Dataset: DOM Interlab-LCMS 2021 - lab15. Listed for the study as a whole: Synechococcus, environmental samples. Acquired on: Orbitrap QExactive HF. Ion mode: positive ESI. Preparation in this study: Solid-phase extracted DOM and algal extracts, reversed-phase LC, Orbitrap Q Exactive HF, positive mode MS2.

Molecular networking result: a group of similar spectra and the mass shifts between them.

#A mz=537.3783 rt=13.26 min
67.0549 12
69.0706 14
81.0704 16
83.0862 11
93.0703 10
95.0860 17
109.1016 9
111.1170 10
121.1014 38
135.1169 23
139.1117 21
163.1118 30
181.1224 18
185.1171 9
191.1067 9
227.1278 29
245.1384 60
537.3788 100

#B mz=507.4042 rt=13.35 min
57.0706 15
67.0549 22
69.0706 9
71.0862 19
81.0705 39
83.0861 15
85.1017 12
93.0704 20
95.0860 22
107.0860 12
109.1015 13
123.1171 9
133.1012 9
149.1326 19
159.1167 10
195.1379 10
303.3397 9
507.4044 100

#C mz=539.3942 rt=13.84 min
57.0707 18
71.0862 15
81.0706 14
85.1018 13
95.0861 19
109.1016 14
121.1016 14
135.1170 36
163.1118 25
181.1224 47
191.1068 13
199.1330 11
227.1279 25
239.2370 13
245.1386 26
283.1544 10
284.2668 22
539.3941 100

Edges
C = B +O2 (31.9901)
C = A +H2 (2.0159)

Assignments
B: Best ion formula, uncertain: C31H55O5+.
C: The ion is C31H55O7+.
A: Best ion formula, uncertain: C31H53O7+.
